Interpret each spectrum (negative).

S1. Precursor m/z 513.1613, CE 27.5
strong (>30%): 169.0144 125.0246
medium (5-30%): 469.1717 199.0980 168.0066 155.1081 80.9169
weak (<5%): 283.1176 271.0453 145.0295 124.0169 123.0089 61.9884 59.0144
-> C23H29O13-; most likely C23H30O13 as [M-H]-. No structure assigned.
Peaks: 125.0246: C6H5O3-; 145.0295: C9H5O2-; 155.1081: C9H15O2-; 169.0144: C7H5O5-; 199.0980: C10H15O4-; 469.1717: C22H29O11- (loss of CO2)

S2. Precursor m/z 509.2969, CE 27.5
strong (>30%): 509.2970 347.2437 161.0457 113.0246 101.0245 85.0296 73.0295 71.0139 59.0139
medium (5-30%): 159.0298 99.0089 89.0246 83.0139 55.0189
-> Composition C24H45O11-; not identified further.
Peaks: 55.0189: C3H3O-; 59.0139: C2H3O2-; 71.0139: C3H3O2-; 73.0295: C3H5O2-; 83.0139: C4H3O2-; 85.0296: C4H5O2-; 89.0246: C3H5O3-; 99.0089: C4H3O3-; 101.0245: C4H5O3-; 113.0246: C5H5O3-; 159.0298: C6H7O5-; 161.0457: C6H9O5-; 347.2437: C18H35O6- (loss of C6H10O5); 509.2970: C24H45O11- (precursor)

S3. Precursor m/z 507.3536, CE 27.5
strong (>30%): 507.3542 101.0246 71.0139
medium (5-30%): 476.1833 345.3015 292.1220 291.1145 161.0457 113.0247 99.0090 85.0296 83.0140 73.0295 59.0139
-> Composition C26H51O9-; not identified further.
Peaks: 59.0139: C2H3O2-; 71.0139: C3H3O2-; 73.0295: C3H5O2-; 83.0140: C4H3O2-; 85.0296: C4H5O2-; 99.0090: C4H3O3-; 101.0246: C4H5O3-; 113.0247: C5H5O3-; 161.0457: C6H9O5-; 345.3015: C20H41O4- (loss of C6H10O5); 507.3542: C26H51O9- (precursor)

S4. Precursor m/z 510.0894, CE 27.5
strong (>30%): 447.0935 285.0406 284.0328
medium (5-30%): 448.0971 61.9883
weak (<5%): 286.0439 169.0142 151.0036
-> No confident match or formula.

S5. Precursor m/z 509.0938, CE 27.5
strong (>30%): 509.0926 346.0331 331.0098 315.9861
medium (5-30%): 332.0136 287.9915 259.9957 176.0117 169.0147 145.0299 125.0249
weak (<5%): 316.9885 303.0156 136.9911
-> C22H21O14-; most likely C22H22O14 as [M-H]-. No structure assigned.
Peaks: 125.0249: C6H5O3-; 145.0299: C9H5O2-; 169.0147: C7H5O5-; 346.0331: C16H10O9-•; 509.0926: C22H21O14- (precursor)

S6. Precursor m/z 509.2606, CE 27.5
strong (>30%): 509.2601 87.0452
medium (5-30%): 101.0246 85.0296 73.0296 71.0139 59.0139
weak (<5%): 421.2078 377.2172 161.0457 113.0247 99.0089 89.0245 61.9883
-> Level 3: related to the [M+HCOO]- ion of 1-Octen-3-yl primeveroside, C=CC(CCCCC)OC1OC(COC2OCC(O)C(O)C2O)C(O)C(O)C1O, with +C3H6 (+42.0470 Da). Likely C22H40O10, observed as [M+HCOO]-. The scaffold is a hypothesis.
Peaks: 59.0139: C2H3O2-; 71.0139: C3H3O2-; 73.0296: C3H5O2-; 85.0296: C4H5O2-; 87.0452: C4H7O2-; 89.0245: C3H5O3-; 99.0089: C4H3O3-; 101.0246: C4H5O3-; 113.0247: C5H5O3-; 161.0457: C6H9O5-; 509.2601: C23H41O12- (precursor)

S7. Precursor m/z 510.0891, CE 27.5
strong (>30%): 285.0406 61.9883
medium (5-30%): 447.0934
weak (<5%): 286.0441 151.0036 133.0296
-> The ion is best explained as C21H20NO14-.
Peaks: 133.0296: C8H5O2-; 285.0406: C15H9O6-

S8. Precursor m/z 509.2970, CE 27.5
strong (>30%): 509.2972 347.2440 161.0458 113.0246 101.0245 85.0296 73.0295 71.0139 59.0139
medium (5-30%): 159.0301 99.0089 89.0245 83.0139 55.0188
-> Composition C24H45O11-; not identified further. Likely class: Fatty Acyls.
Peaks: 55.0188: C3H3O-; 59.0139: C2H3O2-; 71.0139: C3H3O2-; 73.0295: C3H5O2-; 83.0139: C4H3O2-; 85.0296: C4H5O2-; 89.0245: C3H5O3-; 99.0089: C4H3O3-; 101.0245: C4H5O3-; 113.0246: C5H5O3-; 159.0301: C6H7O5-; 161.0458: C6H9O5-; 347.2440: C18H35O6- (loss of C6H10O5); 509.2972: C24H45O11- (precursor)

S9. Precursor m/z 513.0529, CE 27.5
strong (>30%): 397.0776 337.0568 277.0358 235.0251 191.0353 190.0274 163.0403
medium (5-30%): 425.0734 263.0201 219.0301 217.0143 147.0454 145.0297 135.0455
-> C20H17O16-; most likely C20H18O16 as [M-H]-. No structure assigned.
Peaks: 135.0455: C8H7O2-; 145.0297: C9H5O2-; 147.0454: C9H7O2-; 163.0403: C9H7O3-; 190.0274: C10H6O4-•; 191.0353: C10H7O4-; 219.0301: C11H7O5-; 235.0251: C11H7O6-; 263.0201: C12H7O7-; 277.0358: C13H9O7-; 337.0568: C15H13O9- (loss of C5H4O7); 397.0776: C17H17O11- (loss of C3O5); 425.0734: C18H17O12- (loss of C2O4)

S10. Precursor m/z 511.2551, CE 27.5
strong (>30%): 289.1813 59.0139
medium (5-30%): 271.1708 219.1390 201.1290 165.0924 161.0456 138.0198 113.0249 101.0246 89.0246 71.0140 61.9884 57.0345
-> Composition C26H39O10-; not identified further.
Peaks: 57.0345: C3H5O-; 59.0139: C2H3O2-; 71.0140: C3H3O2-; 89.0246: C3H5O3-; 101.0246: C4H5O3-; 113.0249: C5H5O3-; 161.0456: C6H9O5-; 165.0924: C10H13O2-; 201.1290: C14H17O-; 219.1390: C14H19O2-; 271.1708: C18H23O2-; 289.1813: C18H25O3-

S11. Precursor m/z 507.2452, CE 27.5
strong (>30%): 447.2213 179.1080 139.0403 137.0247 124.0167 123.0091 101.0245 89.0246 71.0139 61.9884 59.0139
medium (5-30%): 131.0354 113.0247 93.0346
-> Best ion formula, uncertain: C23H39O12-.
Peaks: 59.0139: C2H3O2-; 71.0139: C3H3O2-; 89.0246: C3H5O3-; 93.0346: C6H5O-; 101.0245: C4H5O3-; 113.0247: C5H5O3-; 124.0167: C6H4O3-•; 131.0354: C5H7O4-; 137.0247: C7H5O3-; 139.0403: C7H7O3-; 179.1080: C11H15O2-

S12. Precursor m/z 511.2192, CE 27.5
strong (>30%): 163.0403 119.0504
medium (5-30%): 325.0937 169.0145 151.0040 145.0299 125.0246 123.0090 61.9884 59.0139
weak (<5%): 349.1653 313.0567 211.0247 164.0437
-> Composition C25H35O11-; not identified further.
Peaks: 59.0139: C2H3O2-; 119.0504: C8H7O-; 125.0246: C6H5O3-; 145.0299: C9H5O2-; 163.0403: C9H7O3-; 169.0145: C7H5O5-; 313.0567: C13H13O9- (loss of C12H22O2); 325.0937: C15H17O8- (loss of C10H18O3)

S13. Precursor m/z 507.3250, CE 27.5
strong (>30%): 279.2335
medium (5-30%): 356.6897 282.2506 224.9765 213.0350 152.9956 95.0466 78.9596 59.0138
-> Unassigned.

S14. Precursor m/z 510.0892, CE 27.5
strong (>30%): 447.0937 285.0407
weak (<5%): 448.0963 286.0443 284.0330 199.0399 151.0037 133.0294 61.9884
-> Unknown.

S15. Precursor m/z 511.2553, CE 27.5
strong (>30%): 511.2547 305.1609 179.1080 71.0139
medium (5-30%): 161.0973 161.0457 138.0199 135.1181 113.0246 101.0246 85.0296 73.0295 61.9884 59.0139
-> C26H39O10-; most likely C26H40O10 as [M-H]-. No structure assigned.
Peaks: 59.0139: C2H3O2-; 71.0139: C3H3O2-; 73.0295: C3H5O2-; 85.0296: C4H5O2-; 101.0246: C4H5O3-; 113.0246: C5H5O3-; 135.1181: C10H15-; 161.0457: C6H9O5-; 161.0973: C11H13O-; 179.1080: C11H15O2-; 305.1609: C14H25O7-; 511.2547: C26H39O10- (precursor)

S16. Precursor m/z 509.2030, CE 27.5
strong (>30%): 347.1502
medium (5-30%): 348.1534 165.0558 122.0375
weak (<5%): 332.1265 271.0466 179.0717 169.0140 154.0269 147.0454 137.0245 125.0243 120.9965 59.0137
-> C25H33O11-; most likely C25H34O11 as [M-H]-. No structure assigned. Likely class: Lignan glycosides.
Peaks: 122.0375: C7H6O2-•; 165.0558: C9H9O3-; 347.1502: C19H23O6- (loss of C6H10O5)
Candidates for C25H34O11 [M-H]-, with the chance of each: COc1cc(CC(CO)C(CO)Cc2ccc(O)c(OC3OC(CO)C(O)C(O)C3O)c2)ccc1O (in silico), p=9%; COc1cc(CC(CO)C(CO)Cc2ccc(O)c(O)c2)ccc1OC1OC(CO)C(O)C(O)C1O (in silico), p=4%; none of these, p=87%

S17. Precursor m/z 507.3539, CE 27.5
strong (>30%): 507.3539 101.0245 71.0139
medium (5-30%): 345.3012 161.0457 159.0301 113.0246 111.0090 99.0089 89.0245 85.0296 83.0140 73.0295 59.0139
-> Composition C26H51O9-; not identified further.
Peaks: 59.0139: C2H3O2-; 71.0139: C3H3O2-; 73.0295: C3H5O2-; 83.0140: C4H3O2-; 85.0296: C4H5O2-; 89.0245: C3H5O3-; 99.0089: C4H3O3-; 101.0245: C4H5O3-; 111.0090: C5H3O3-; 113.0246: C5H5O3-; 159.0301: C6H7O5-; 161.0457: C6H9O5-; 345.3012: C20H41O4- (loss of C6H10O5); 507.3539: C26H51O9- (precursor)

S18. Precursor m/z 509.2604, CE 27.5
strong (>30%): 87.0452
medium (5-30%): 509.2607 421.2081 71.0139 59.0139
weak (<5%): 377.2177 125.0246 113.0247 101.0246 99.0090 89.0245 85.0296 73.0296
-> Composition C23H41O12-; not identified further.
Peaks: 59.0139: C2H3O2-; 71.0139: C3H3O2-; 87.0452: C4H7O2-; 101.0246: C4H5O3-; 421.2081: C19H33O10- (loss of C4H8O2); 509.2607: C23H41O12- (precursor)

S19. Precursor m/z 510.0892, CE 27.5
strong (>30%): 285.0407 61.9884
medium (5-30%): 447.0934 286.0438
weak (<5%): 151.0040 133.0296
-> Unassigned.

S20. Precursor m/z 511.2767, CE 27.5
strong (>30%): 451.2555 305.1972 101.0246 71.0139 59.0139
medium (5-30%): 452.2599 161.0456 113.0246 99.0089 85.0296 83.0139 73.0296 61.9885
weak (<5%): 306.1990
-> Composition C23H43O12-; not identified further. Likely class: Fatty Acyls.
Peaks: 59.0139: C2H3O2-; 71.0139: C3H3O2-; 73.0296: C3H5O2-; 83.0139: C4H3O2-; 85.0296: C4H5O2-; 99.0089: C4H3O3-; 101.0246: C4H5O3-; 113.0246: C5H5O3-; 161.0456: C6H9O5-; 305.1972: C15H29O6-; 451.2555: C21H39O10- (loss of C2H4O2)

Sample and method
Species named by the depositors: Punica granatum
MS platform: Q Exactive
Project: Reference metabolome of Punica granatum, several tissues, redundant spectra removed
